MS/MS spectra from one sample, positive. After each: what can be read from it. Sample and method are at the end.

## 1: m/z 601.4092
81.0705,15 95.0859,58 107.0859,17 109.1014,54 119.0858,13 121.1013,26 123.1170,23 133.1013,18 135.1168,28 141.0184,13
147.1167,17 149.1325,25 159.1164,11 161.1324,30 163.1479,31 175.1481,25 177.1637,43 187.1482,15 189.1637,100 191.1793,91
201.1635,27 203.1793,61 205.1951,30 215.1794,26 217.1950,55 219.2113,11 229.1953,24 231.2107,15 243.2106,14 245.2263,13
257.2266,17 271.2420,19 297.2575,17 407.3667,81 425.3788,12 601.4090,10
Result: Composition C36H57O7+; not identified further. Likely class: Prenol lipids. Confidence 0.99. tR 437 s.
Candidates, with the chance of each: CC1(C)CCC2(C(=O)OC3OC(CO)C(O)C(O)C3O)CCC3(C)C(=CCC4C5(C)CCC(O)C(C)(C)C5CCC43C)C2C1 as [M+H-H2O]+ 26%; Vitalboside A, CC1(C)CCC2(C(=O)O)CCC3(C)C(=CCC4C5(C)CCC(OC6OC(CO)C(O)C(O)C6O)C(C)(C)C5CCC43C)C2C1 as [M+H-H2O]+ 3%; CC1(C)CCC2(C(=O)O)C(O)CC3(C)C(=CCC4C5(C)CCC(OC(=O)CC(C)(C)C(=O)O)C(C)(C)C5CCC43C)C2C1 as [M+H]+ 3%; other 68%
Assigned peaks: m/z 81.0705 C6H9+; m/z 95.0859 C7H11+; m/z 107.0859 C8H11+; m/z 109.1014 C8H13+; m/z 119.0858 C9H11+; m/z 121.1013 C9H13+; m/z 123.1170 C9H15+; m/z 133.1013 C10H13+; m/z 135.1168 C10H15+; m/z 141.0184 C6H5O4+; m/z 147.1167 C11H15+; m/z 149.1325 C11H17+; m/z 159.1164 C12H15+; m/z 161.1324 C12H17+; m/z 163.1479 C12H19+; m/z 175.1481 C13H19+; m/z 177.1637 C13H21+; m/z 187.1482 C14H19+; m/z 189.1637 C14H21+; m/z 191.1793 C14H23+; m/z 201.1635 C15H21+; m/z 203.1793 C15H23+; m/z 205.1951 C15H25+; m/z 215.1794 C16H23+; m/z 217.1950 C16H25+; m/z 219.2113 C16H27+; m/z 229.1953 C17H25+; m/z 231.2107 C17H27+; m/z 243.2106 C18H27+; m/z 245.2263 C18H29+; m/z 257.2266 C19H29+; m/z 271.2420 C20H31+; m/z 297.2575 C22H33+; m/z 407.3667 C30H47+; m/z 425.3788 C30H49O+; m/z 601.4090 C36H57O7+ precursor

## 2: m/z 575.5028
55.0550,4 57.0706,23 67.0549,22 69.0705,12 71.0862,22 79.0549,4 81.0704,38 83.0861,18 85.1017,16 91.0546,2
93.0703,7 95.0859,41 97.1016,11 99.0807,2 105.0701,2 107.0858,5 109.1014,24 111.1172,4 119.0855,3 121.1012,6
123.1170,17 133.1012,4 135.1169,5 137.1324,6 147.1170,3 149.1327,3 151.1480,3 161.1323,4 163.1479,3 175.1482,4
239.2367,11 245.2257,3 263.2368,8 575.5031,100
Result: Composition C37H67O4+; not identified further. Likely class: Glycerolipids. Confidence 1.00. tR 437 s.
Assigned peaks: m/z 55.0550 C4H7+; m/z 57.0706 C4H9+; m/z 67.0549 C5H7+; m/z 69.0705 C5H9+; m/z 71.0862 C5H11+; m/z 79.0549 C6H7+; m/z 81.0704 C6H9+; m/z 83.0861 C6H11+; m/z 85.1017 C6H13+; m/z 91.0546 C7H7+; m/z 93.0703 C7H9+; m/z 95.0859 C7H11+; m/z 97.1016 C7H13+; m/z 99.0807 C6H11O+; m/z 105.0701 C8H9+; m/z 107.0858 C8H11+; m/z 109.1014 C8H13+; m/z 111.1172 C8H15+; m/z 119.0855 C9H11+; m/z 121.1012 C9H13+; m/z 123.1170 C9H15+; m/z 133.1012 C10H13+; m/z 135.1169 C10H15+; m/z 137.1324 C10H17+; m/z 147.1170 C11H15+; m/z 149.1327 C11H17+; m/z 151.1480 C11H19+; m/z 161.1323 C12H17+; m/z 163.1479 C12H19+; m/z 175.1482 C13H19+; m/z 239.2367 C16H31O+; m/z 263.2368 C18H31O+; m/z 575.5031 C37H67O4+ precursor

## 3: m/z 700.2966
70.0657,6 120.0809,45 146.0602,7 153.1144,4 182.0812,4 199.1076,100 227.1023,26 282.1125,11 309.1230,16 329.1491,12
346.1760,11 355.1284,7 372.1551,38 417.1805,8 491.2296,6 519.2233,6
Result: Likely formula C37H41N5O9 ([M+H]+, ion C37H42N5O9+). Likely class: Carboxylic acids and derivatives. Confidence 0.97. tR 438 s.
Assigned peaks: m/z 70.0657 C4H8N+; m/z 120.0809 C8H10N+; m/z 146.0602 C9H8NO+; m/z 153.1144 C7H13N4+; m/z 182.0812 C9H12NO3+; m/z 199.1076 C9H15N2O3+; m/z 227.1023 C10H15N2O4+; m/z 282.1125 C17H16NO3+; m/z 346.1760 C18H24N3O4+; m/z 372.1551 C19H22N3O5+; m/z 519.2233 C28H31N4O6+

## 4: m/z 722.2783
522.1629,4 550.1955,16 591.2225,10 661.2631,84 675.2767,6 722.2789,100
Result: Likely formula C37H41N5O9 ([M+Na]+, ion C37H41N5NaO9+). Likely class: Carboxylic acids and derivatives. This ion alone may not settle the call. Confidence 0.91. tR 438 s.
Assigned peaks: m/z 591.2225 C32H32N4NaO6+; m/z 661.2631 C36H38N4NaO7+; m/z 722.2789 C37H41N5NaO9+ precursor

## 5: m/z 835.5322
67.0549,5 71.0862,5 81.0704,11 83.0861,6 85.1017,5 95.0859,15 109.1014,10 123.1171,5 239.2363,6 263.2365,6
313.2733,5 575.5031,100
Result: Likely formula C43H79O13P ([M+H]+, ion C43H80O13P+). Likely class: Glycerophospholipids. Confidence 0.99. tR 438 s.
Assigned peaks: m/z 67.0549 C5H7+; m/z 71.0862 C5H11+; m/z 81.0704 C6H9+; m/z 83.0861 C6H11+; m/z 85.1017 C6H13+; m/z 95.0859 C7H11+; m/z 109.1014 C8H13+; m/z 123.1171 C9H15+; m/z 263.2365 C18H31O+; m/z 313.2733 C19H37O3+; m/z 575.5031 C37H67O4+

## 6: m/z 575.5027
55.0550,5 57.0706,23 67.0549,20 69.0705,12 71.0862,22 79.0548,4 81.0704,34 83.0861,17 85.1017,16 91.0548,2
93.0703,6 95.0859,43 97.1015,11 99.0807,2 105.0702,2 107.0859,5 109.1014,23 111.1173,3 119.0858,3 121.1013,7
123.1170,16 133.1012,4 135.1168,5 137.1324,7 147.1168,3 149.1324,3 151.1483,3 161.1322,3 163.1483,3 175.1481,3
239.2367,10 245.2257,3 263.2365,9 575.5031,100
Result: Composition C37H67O4+; not identified further. Likely class: Glycerolipids. Confidence 1.00. tR 438 s.
Assigned peaks: m/z 55.0550 C4H7+; m/z 57.0706 C4H9+; m/z 67.0549 C5H7+; m/z 69.0705 C5H9+; m/z 71.0862 C5H11+; m/z 79.0548 C6H7+; m/z 81.0704 C6H9+; m/z 83.0861 C6H11+; m/z 85.1017 C6H13+; m/z 91.0548 C7H7+; m/z 93.0703 C7H9+; m/z 95.0859 C7H11+; m/z 97.1015 C7H13+; m/z 99.0807 C6H11O+; m/z 105.0702 C8H9+; m/z 107.0859 C8H11+; m/z 109.1014 C8H13+; m/z 111.1173 C8H15+; m/z 119.0858 C9H11+; m/z 121.1013 C9H13+; m/z 123.1170 C9H15+; m/z 133.1012 C10H13+; m/z 135.1168 C10H15+; m/z 137.1324 C10H17+; m/z 147.1168 C11H15+; m/z 149.1324 C11H17+; m/z 151.1483 C11H19+; m/z 161.1322 C12H17+; m/z 163.1483 C12H19+; m/z 175.1481 C13H19+; m/z 239.2367 C16H31O+; m/z 263.2365 C18H31O+; m/z 575.5031 C37H67O4+ precursor

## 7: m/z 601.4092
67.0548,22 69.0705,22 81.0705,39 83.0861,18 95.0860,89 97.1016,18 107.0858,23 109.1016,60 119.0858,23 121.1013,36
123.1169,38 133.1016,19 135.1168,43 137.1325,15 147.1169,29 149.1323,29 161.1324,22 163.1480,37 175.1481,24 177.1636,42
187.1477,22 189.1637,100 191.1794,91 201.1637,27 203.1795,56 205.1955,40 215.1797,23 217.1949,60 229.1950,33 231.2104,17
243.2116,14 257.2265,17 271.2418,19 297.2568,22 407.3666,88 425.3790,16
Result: Composition C36H57O7+; not identified further. Confidence 0.99. tR 439 s.
Assigned peaks: m/z 67.0548 C5H7+; m/z 69.0705 C5H9+; m/z 81.0705 C6H9+; m/z 83.0861 C6H11+; m/z 95.0860 C7H11+; m/z 97.1016 C7H13+; m/z 107.0858 C8H11+; m/z 109.1016 C8H13+; m/z 119.0858 C9H11+; m/z 121.1013 C9H13+; m/z 123.1169 C9H15+; m/z 133.1016 C10H13+; m/z 135.1168 C10H15+; m/z 137.1325 C10H17+; m/z 147.1169 C11H15+; m/z 149.1323 C11H17+; m/z 161.1324 C12H17+; m/z 163.1480 C12H19+; m/z 175.1481 C13H19+; m/z 177.1636 C13H21+; m/z 187.1477 C14H19+; m/z 189.1637 C14H21+; m/z 191.1794 C14H23+; m/z 201.1637 C15H21+; m/z 203.1795 C15H23+; m/z 205.1955 C15H25+; m/z 215.1797 C16H23+; m/z 217.1949 C16H25+; m/z 229.1950 C17H25+; m/z 231.2104 C17H27+; m/z 243.2116 C18H27+; m/z 257.2265 C19H29+; m/z 271.2418 C20H31+; m/z 407.3666 C30H47+; m/z 425.3790 C30H49O+

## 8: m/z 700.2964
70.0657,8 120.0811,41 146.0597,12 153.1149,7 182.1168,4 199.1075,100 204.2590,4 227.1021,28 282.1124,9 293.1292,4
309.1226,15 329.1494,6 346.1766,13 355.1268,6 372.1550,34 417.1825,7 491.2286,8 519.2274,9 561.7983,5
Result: Likely formula C37H41N5O9 ([M+H]+, ion C37H42N5O9+). Likely class: Carboxylic acids and derivatives. Confidence 0.97. tR 439 s.
Assigned peaks: m/z 70.0657 C4H8N+; m/z 120.0811 C8H10N+; m/z 146.0597 C9H8NO+; m/z 199.1075 C9H15N2O3+; m/z 227.1021 C8H13N5O3+•; m/z 282.1124 C17H16NO3+; m/z 293.1292 C18H17N2O2+; m/z 329.1494 C18H21N2O4+; m/z 346.1766 C18H24N3O4+; m/z 372.1550 C19H22N3O5+; m/z 417.1825 C25H25N2O4+

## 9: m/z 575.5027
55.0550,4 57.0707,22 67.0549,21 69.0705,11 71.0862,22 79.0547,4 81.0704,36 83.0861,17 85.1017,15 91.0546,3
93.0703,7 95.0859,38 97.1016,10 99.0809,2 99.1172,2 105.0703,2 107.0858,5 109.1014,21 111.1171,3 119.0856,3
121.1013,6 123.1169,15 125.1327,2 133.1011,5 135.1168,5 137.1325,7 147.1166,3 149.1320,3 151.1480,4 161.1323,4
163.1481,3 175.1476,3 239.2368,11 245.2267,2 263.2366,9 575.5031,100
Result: Composition C37H67O4+; not identified further. Likely class: Glycerolipids. Confidence 1.00. tR 440 s.
Assigned peaks: m/z 55.0550 C4H7+; m/z 57.0707 C4H9+; m/z 67.0549 C5H7+; m/z 69.0705 C5H9+; m/z 71.0862 C5H11+; m/z 79.0547 C6H7+; m/z 81.0704 C6H9+; m/z 83.0861 C6H11+; m/z 85.1017 C6H13+; m/z 91.0546 C7H7+; m/z 93.0703 C7H9+; m/z 95.0859 C7H11+; m/z 97.1016 C7H13+; m/z 99.0809 C6H11O+; m/z 99.1172 C7H15+; m/z 105.0703 C8H9+; m/z 107.0858 C8H11+; m/z 109.1014 C8H13+; m/z 111.1171 C8H15+; m/z 119.0856 C9H11+; m/z 121.1013 C9H13+; m/z 123.1169 C9H15+; m/z 125.1327 C9H17+; m/z 133.1011 C10H13+; m/z 135.1168 C10H15+; m/z 137.1325 C10H17+; m/z 147.1166 C11H15+; m/z 149.1320 C11H17+; m/z 151.1480 C11H19+; m/z 161.1323 C12H17+; m/z 163.1481 C12H19+; m/z 175.1476 C13H19+; m/z 239.2368 C16H31O+; m/z 245.2267 C18H29+; m/z 263.2366 C18H31O+; m/z 575.5031 C37H67O4+ precursor

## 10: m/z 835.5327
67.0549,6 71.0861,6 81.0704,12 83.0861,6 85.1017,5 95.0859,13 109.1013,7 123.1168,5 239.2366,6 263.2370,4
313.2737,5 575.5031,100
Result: Likely formula C43H79O13P ([M+H]+, ion C43H80O13P+). Likely class: Glycerophospholipids. Confidence 0.97. tR 440 s.
Assigned peaks: m/z 67.0549 C5H7+; m/z 71.0861 C5H11+; m/z 81.0704 C6H9+; m/z 83.0861 C6H11+; m/z 85.1017 C6H13+; m/z 95.0859 C7H11+; m/z 109.1013 C8H13+; m/z 123.1168 C9H15+; m/z 239.2366 C16H31O+; m/z 263.2370 C18H31O+; m/z 313.2737 C19H37O3+; m/z 575.5031 C37H67O4+

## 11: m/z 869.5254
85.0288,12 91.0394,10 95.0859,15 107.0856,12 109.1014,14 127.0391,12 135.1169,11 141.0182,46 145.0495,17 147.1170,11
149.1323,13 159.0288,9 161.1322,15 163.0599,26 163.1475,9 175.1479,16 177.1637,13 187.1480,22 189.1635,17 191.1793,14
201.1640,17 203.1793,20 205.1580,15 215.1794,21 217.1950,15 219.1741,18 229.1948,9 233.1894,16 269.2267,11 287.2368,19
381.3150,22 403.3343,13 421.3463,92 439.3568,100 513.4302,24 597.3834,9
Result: Composition C46H77O15+; not identified further. Confidence 0.95. tR 440 s.
Assigned peaks: m/z 85.0288 C4H5O2+; m/z 91.0394 C3H7O3+; m/z 95.0859 C7H11+; m/z 107.0856 C8H11+; m/z 109.1014 C8H13+; m/z 127.0391 C6H7O3+; m/z 135.1169 C10H15+; m/z 141.0182 C6H5O4+; m/z 145.0495 C6H9O4+; m/z 147.1170 C11H15+; m/z 149.1323 C11H17+; m/z 159.0288 C6H7O5+; m/z 161.1322 C12H17+; m/z 163.0599 C6H11O5+; m/z 175.1479 C13H19+; m/z 177.1637 C13H21+; m/z 187.1480 C14H19+; m/z 189.1635 C14H21+; m/z 191.1793 C14H23+; m/z 201.1640 C15H21+; m/z 203.1793 C15H23+; m/z 215.1794 C16H23+; m/z 217.1950 C16H25+; m/z 219.1741 C15H23O+; m/z 229.1948 C17H25+; m/z 269.2267 C20H29+; m/z 287.2368 C20H31O+; m/z 381.3150 C27H41O+; m/z 421.3463 C30H45O+; m/z 439.3568 C30H47O2+; m/z 513.4302 C34H57O3+; m/z 597.3834 C29H57O12+

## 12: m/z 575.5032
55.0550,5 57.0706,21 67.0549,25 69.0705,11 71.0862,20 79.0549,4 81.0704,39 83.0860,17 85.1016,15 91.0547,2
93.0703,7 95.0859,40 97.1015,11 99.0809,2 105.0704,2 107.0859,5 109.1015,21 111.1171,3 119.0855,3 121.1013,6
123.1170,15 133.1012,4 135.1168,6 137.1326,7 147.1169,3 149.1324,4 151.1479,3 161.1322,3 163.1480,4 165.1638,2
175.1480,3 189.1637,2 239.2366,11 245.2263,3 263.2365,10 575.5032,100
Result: Composition C37H67O4+; not identified further. Likely class: Glycerolipids. Confidence 1.00. tR 441 s.
Assigned peaks: m/z 55.0550 C4H7+; m/z 57.0706 C4H9+; m/z 67.0549 C5H7+; m/z 69.0705 C5H9+; m/z 71.0862 C5H11+; m/z 79.0549 C6H7+; m/z 81.0704 C6H9+; m/z 83.0860 C6H11+; m/z 85.1016 C6H13+; m/z 91.0547 C7H7+; m/z 93.0703 C7H9+; m/z 95.0859 C7H11+; m/z 97.1015 C7H13+; m/z 99.0809 C6H11O+; m/z 105.0704 C8H9+; m/z 107.0859 C8H11+; m/z 109.1015 C8H13+; m/z 111.1171 C8H15+; m/z 119.0855 C9H11+; m/z 121.1013 C9H13+; m/z 123.1170 C9H15+; m/z 133.1012 C10H13+; m/z 135.1168 C10H15+; m/z 137.1326 C10H17+; m/z 147.1169 C11H15+; m/z 149.1324 C11H17+; m/z 151.1479 C11H19+; m/z 161.1322 C12H17+; m/z 163.1480 C12H19+; m/z 165.1638 C12H21+; m/z 175.1480 C13H19+; m/z 189.1637 C14H21+; m/z 239.2366 C16H31O+; m/z 245.2263 C18H29+; m/z 575.5032 C37H67O4+ precursor

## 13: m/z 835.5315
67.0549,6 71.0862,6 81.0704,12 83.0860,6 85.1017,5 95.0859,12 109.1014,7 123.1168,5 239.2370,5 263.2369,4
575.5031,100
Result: Likely formula C43H79O13P ([M+H]+, ion C43H80O13P+). Likely class: Glycerophospholipids. Confidence 0.97. tR 442 s.
Assigned peaks: m/z 67.0549 C5H7+; m/z 71.0862 C5H11+; m/z 81.0704 C6H9+; m/z 83.0860 C6H11+; m/z 85.1017 C6H13+; m/z 95.0859 C7H11+; m/z 109.1014 C8H13+; m/z 123.1168 C9H15+; m/z 239.2370 C16H31O+; m/z 263.2369 C18H31O+; m/z 575.5031 C37H67O4+

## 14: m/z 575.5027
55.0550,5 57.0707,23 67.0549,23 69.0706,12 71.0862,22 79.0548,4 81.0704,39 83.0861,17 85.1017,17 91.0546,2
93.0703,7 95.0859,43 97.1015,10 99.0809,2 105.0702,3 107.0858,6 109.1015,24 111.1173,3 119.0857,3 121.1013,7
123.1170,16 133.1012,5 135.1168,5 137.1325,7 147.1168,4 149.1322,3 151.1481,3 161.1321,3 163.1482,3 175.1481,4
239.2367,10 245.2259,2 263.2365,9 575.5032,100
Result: Composition C37H67O4+; not identified further. Likely class: Glycerolipids. Confidence 1.00. tR 443 s.
Assigned peaks: m/z 55.0550 C4H7+; m/z 57.0707 C4H9+; m/z 67.0549 C5H7+; m/z 69.0706 C5H9+; m/z 71.0862 C5H11+; m/z 79.0548 C6H7+; m/z 81.0704 C6H9+; m/z 83.0861 C6H11+; m/z 85.1017 C6H13+; m/z 91.0546 C7H7+; m/z 93.0703 C7H9+; m/z 95.0859 C7H11+; m/z 97.1015 C7H13+; m/z 99.0809 C6H11O+; m/z 105.0702 C8H9+; m/z 107.0858 C8H11+; m/z 109.1015 C8H13+; m/z 111.1173 C8H15+; m/z 119.0857 C9H11+; m/z 121.1013 C9H13+; m/z 123.1170 C9H15+; m/z 133.1012 C10H13+; m/z 135.1168 C10H15+; m/z 137.1325 C10H17+; m/z 147.1168 C11H15+; m/z 149.1322 C11H17+; m/z 151.1481 C11H19+; m/z 161.1321 C12H17+; m/z 163.1482 C12H19+; m/z 175.1481 C13H19+; m/z 239.2367 C16H31O+; m/z 263.2365 C18H31O+; m/z 575.5032 C37H67O4+ precursor

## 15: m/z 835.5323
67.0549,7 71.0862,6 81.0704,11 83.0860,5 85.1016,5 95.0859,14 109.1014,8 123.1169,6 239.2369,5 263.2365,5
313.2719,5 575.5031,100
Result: Likely formula C43H79O13P ([M+H]+, ion C43H80O13P+). Likely class: Glycerophospholipids. Confidence 0.97. tR 443 s.
Assigned peaks: m/z 67.0549 C5H7+; m/z 71.0862 C5H11+; m/z 81.0704 C6H9+; m/z 83.0860 C6H11+; m/z 85.1016 C6H13+; m/z 95.0859 C7H11+; m/z 109.1014 C8H13+; m/z 123.1169 C9H15+; m/z 239.2369 C16H31O+; m/z 263.2365 C18H31O+; m/z 575.5031 C37H67O4+

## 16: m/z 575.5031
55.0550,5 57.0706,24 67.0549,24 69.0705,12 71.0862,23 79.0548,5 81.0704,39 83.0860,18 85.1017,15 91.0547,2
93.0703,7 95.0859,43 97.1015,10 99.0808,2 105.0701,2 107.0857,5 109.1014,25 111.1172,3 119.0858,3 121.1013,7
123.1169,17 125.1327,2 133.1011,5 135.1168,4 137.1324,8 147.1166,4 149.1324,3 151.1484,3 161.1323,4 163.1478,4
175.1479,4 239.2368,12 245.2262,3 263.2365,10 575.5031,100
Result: Composition C37H67O4+; not identified further. Likely class: Glycerolipids. Confidence 1.00. tR 444 s.
Assigned peaks: m/z 55.0550 C4H7+; m/z 57.0706 C4H9+; m/z 67.0549 C5H7+; m/z 69.0705 C5H9+; m/z 71.0862 C5H11+; m/z 79.0548 C6H7+; m/z 81.0704 C6H9+; m/z 83.0860 C6H11+; m/z 85.1017 C6H13+; m/z 91.0547 C7H7+; m/z 93.0703 C7H9+; m/z 95.0859 C7H11+; m/z 97.1015 C7H13+; m/z 99.0808 C6H11O+; m/z 105.0701 C8H9+; m/z 107.0857 C8H11+; m/z 109.1014 C8H13+; m/z 111.1172 C8H15+; m/z 119.0858 C9H11+; m/z 121.1013 C9H13+; m/z 123.1169 C9H15+; m/z 125.1327 C9H17+; m/z 133.1011 C10H13+; m/z 135.1168 C10H15+; m/z 137.1324 C10H17+; m/z 147.1166 C11H15+; m/z 149.1324 C11H17+; m/z 151.1484 C11H19+; m/z 161.1323 C12H17+; m/z 163.1478 C12H19+; m/z 175.1479 C13H19+; m/z 239.2368 C16H31O+; m/z 245.2262 C18H29+; m/z 263.2365 C18H31O+; m/z 575.5031 C37H67O4+ precursor

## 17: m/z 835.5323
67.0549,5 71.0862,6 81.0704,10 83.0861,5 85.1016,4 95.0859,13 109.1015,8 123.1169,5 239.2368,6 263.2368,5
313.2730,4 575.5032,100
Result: Likely formula C43H79O13P ([M+H]+, ion C43H80O13P+). Likely class: Glycerophospholipids. Confidence 0.97. tR 445 s.
Assigned peaks: m/z 67.0549 C5H7+; m/z 71.0862 C5H11+; m/z 81.0704 C6H9+; m/z 83.0861 C6H11+; m/z 85.1016 C6H13+; m/z 95.0859 C7H11+; m/z 109.1015 C8H13+; m/z 123.1169 C9H15+; m/z 239.2368 C16H31O+; m/z 263.2368 C18H31O+; m/z 575.5032 C37H67O4+

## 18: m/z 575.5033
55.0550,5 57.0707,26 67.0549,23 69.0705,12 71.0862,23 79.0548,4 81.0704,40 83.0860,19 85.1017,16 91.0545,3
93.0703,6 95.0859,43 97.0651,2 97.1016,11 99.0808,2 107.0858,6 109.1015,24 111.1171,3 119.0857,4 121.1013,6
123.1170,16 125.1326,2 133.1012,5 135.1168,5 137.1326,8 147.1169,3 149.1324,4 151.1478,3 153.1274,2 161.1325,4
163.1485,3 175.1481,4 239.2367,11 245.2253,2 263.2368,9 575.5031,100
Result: Composition C37H67O4+; not identified further. Likely class: Glycerolipids. Confidence 1.00. tR 446 s.
Assigned peaks: m/z 55.0550 C4H7+; m/z 57.0707 C4H9+; m/z 67.0549 C5H7+; m/z 69.0705 C5H9+; m/z 71.0862 C5H11+; m/z 79.0548 C6H7+; m/z 81.0704 C6H9+; m/z 83.0860 C6H11+; m/z 85.1017 C6H13+; m/z 91.0545 C7H7+; m/z 93.0703 C7H9+; m/z 95.0859 C7H11+; m/z 97.0651 C6H9O+; m/z 97.1016 C7H13+; m/z 99.0808 C6H11O+; m/z 107.0858 C8H11+; m/z 109.1015 C8H13+; m/z 111.1171 C8H15+; m/z 119.0857 C9H11+; m/z 121.1013 C9H13+; m/z 123.1170 C9H15+; m/z 125.1326 C9H17+; m/z 133.1012 C10H13+; m/z 135.1168 C10H15+; m/z 137.1326 C10H17+; m/z 147.1169 C11H15+; m/z 149.1324 C11H17+; m/z 151.1478 C11H19+; m/z 153.1274 C10H17O+; m/z 161.1325 C12H17+; m/z 163.1485 C12H19+; m/z 175.1481 C13H19+; m/z 239.2367 C16H31O+; m/z 263.2368 C18H31O+; m/z 575.5031 C37H67O4+ precursor

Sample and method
Species: Styphnolobium japonicum
Acquired on: Orbitrap Fusion
Setting: botanical garden, adult live plants
Study: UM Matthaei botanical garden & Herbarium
